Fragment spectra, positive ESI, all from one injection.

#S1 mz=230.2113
177.1638 100 C13H21+ loss of 2 H2O + NH3
69.0700 92 C5H9+
55.0546 67 C4H7+
195.1744 65 C13H23O+ loss of H2O + NH3
83.0855 57 C6H11+
97.1012 54 C7H13+
95.0856 51 C7H11+
81.0699 43 C6H9+
212.2009 43 C13H26NO+ loss of H2O
121.1012 42 C9H13+
57.0702 35 C4H9+
135.1168 30 C10H15+ loss of C3H13NO2
230.2117 30 precursor
107.0856 28 C8H11+
93.0699 28 C7H9+
97.0648 25 C6H9O+
67.0544 25 C5H7+
111.0804 21 C7H11O+
109.1012 21 C8H13+
125.0961 19 C8H13O+
111.1168 17 C8H15+
79.0543 16 C6H7+
71.0856 16 C5H11+
139.1118 16
213.1850 11 C13H25O2+ loss of NH3
212.1664 10
100.0758 9 C5H10NO+
114.0914 8 C6H12NO+
Assignment: C13H28NO2+; most likely C13H27NO2 as [M+H]+. No structure assigned. Likely class: Fatty Acyls. (p = 0.82). Retention 158 s.
Possible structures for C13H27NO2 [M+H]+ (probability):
- NC(=O)CCCCCCCCCCCCO (in silico): 0.07
- 13-amino-tridecanoic acid, NCCCCCCCCCCCCC(=O)O: 0.05
- 12-aminotridecanoic acid, CC(N)CCCCCCCCCCC(=O)O: 0.05
- something else: 0.83

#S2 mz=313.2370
295.2267 100 C18H31O3+ loss of H2O
277.2162 46 C18H29O2+ loss of 2 H2O
141.1274 42 C9H17O+
71.0856 35 C5H11+
67.0544 29 C5H7+
81.0699 23 C6H9+
93.0699 19 C7H9+
55.0545 16 C4H7+
99.0805 16 C6H11O+
169.1223 15 C10H17O2+
95.0855 14 C7H11+
107.0855 13 C8H11+
79.0543 13 C6H7+
109.1012 13 C8H13+
97.1012 11 C7H13+
135.1168 10 C10H15+
71.0492 10 C4H7O+
83.0855 9 C6H11+
69.0699 9 C5H9+
91.0542 9 C7H7+
163.1117 9 C11H15O+
83.0492 9 C5H7O+
127.1117 8 C8H15O+
121.1012 8 C9H13+
161.1324 7 C12H17+
151.1118 7 C10H15O+
133.1013 7 C10H13+
119.0855 7 C9H11+
Assignment: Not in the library, but it fragments like FA 18:3;O offset by +18.0106 = +H2O. (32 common, 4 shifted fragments) Ion formula C18H33O4+. The link is tentative. Retention 161 s.

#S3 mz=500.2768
359.2581 100 C23H35O3+
91.0542 61 C7H7+
131.0856 51 C10H11+
117.0698 46 C9H9+
285.2214 44 C20H29O+
67.0544 43 C5H7+
93.0699 43 C7H9+
62.0603 41 C2H8NO+
105.0699 40 C8H9+
79.0543 39 C6H7+
81.0699 39 C6H9+
464.2825 37
267.2111 31 C20H27+
95.0855 29 C7H11+
119.0855 26 C9H11+
201.1638 24 C15H21+
145.1010 22 C11H13+
243.2107 19 C18H27+
126.0219 18
129.0697 17 C10H9+
98.9843 16 H4O4P+
129.0548 15 C6H9O3+
107.0855 15 C8H11+
187.1481 15 C14H19+
55.0545 14 C4H7+
157.1013 13 C12H13+
159.1169 13 C12H15+
143.0857 13 C11H11+
Assignment: Fragments are those of a lysophosphatidylethanolamine. Mass fits LPE 20:5, C25H42NO7P, as [M+H]+. Retention 162 s.

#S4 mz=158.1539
158.1540 100 precursor
102.0914 39 C5H12NO+ loss of C4H8
57.0702 15 C4H9+
106.9919 3
125.0026 2
Assignment: C9H20NO+; most likely C9H19NO as [M+H]+. No structure assigned. (p = 0.96). Retention 163 s.

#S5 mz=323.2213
81.0699 100 C6H9+
305.2113 76 C19H29O3+ loss of H2O
67.0544 73 C5H7+
323.2215 69 precursor
93.0699 66 C7H9+
79.0543 61 C6H7+
95.0856 61 C7H11+
273.1848 60
91.0543 59 C7H7+
105.0700 52 C8H9+
291.1954 52
107.0857 49 C8H11+
119.0857 46 C9H11+
131.0857 40 C10H11+
109.0648 37 C7H9O+
147.1169 36 C11H15+
123.0806 36 C8H11O+
125.0963 35 C8H13O+
55.0546 35 C4H7+
145.1013 34 C11H13+
57.0338 34 C3H5O+
69.0700 34 C5H9+
95.0493 33 C6H7O+
117.0700 31 C9H9+
99.0805 27 C6H11O+
133.1012 27 C10H13+
55.0182 25 C3H3O+
149.0961 24 C10H13O+
Assignment: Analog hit: FA 18:3;O2 | [M+H-H2O]+ | delta +30.0106 | +CH2O. 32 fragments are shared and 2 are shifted. Ion formula C19H31O4+. The formula is firmer than the structure. Retention 159 s.

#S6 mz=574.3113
104.1070 100 C5H14NO+
515.2383 41 C23H41NaO9P+ loss of C3H9N
86.0964 38 C5H12N+
184.0734 32
574.3129 20 precursor
391.2453 12 C21H36NaO5+
124.9999 10
146.9817 9 C2H5NaO4P+
60.0811 8 C3H10N+
91.0542 5 C7H7+
71.0730 5
79.0544 4 C6H7+
67.0545 4 C5H7+
Assignment: Composition C26H50NNaO9P+; not identified further. This ion alone may not settle the call. (p = 0.90). Retention 157 s.

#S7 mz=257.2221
240.1958 100 C14H26NO2+ loss of NH3
257.2224 19 precursor
194.1905 17 C13H24N+ loss of CH5NO2
95.0855 17 C7H11+
69.0700 11 C5H9+
81.0699 10 C6H9+
222.1852 9 C14H24NO+ loss of H2O + NH3
121.1012 9 C9H13+
55.0546 7 C4H7+
67.0544 7 C5H7+
83.0855 7 C6H11+
97.1013 7 C7H13+
177.1637 7 C13H21+ loss of CH8N2O2
93.0699 7 C7H9+
109.1011 6 C8H13+
107.0856 5 C8H11+
57.0702 5 C4H9+
138.1279 4 C9H16N+
135.1170 4 C10H15+
79.0543 4 C6H7+
Assignment: C14H29N2O2+; most likely C14H28N2O2 as [M+H]+. No structure assigned. Likely class: Fatty Acyls. (p = 0.78). Retention 154 s.
Possible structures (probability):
- tetradecanediamide, NC(=O)CCCCCCCCCCCCC(N)=O as [M+H]+: 0.44
- 13-cyanotridecanoic acid, N#CCCCCCCCCCCCCC(=O)O as [M+NH4]+: 0.07
- something else: 0.49

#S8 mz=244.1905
226.1801 100 C13H24NO2+ loss of H2O
180.1747 20 C12H22N+ loss of CH2O2 + H2O
83.0855 14 C6H11+
208.1695 14 C13H22NO+ loss of 2 H2O
81.0699 13 C6H9+
163.1480 12 C12H19+ loss of CH7NO3
95.0855 12 C7H11+
55.0545 11 C4H7+
107.0855 9 C8H11+
69.0699 9 C5H9+
121.1011 8 C9H13+
97.1012 8 C7H13+
93.0699 6 C7H9+
67.0544 6 C5H7+
57.0702 5 C4H9+
79.0543 5 C6H7+
198.1853 5 C12H24NO+ loss of CH2O2
181.1587 4 C12H21O+ loss of CH5NO2
Assignment: C13H26NO3+; most likely C13H25NO3 as [M+H]+. No structure assigned. Likely class: Fatty Acyls. (p = 0.99). Retention 156 s.
Possible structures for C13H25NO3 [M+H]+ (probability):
- 13-amino-13-oxotridecanoic acid, NC(=O)CCCCCCCCCCCC(=O)O (in silico): 0.21
- something else: 0.79

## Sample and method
Organism or sample type: Mus musculus
Mass spectrometer: Q Exactive
Preparation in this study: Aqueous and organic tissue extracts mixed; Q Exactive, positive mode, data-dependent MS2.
Method: Q Exactive, positive mode, ddMS2
Extract: aqueous and organic extracts mixed
Material: oesophagus tissue
Title: Mice GIMap Oesophagus Positive
MassIVE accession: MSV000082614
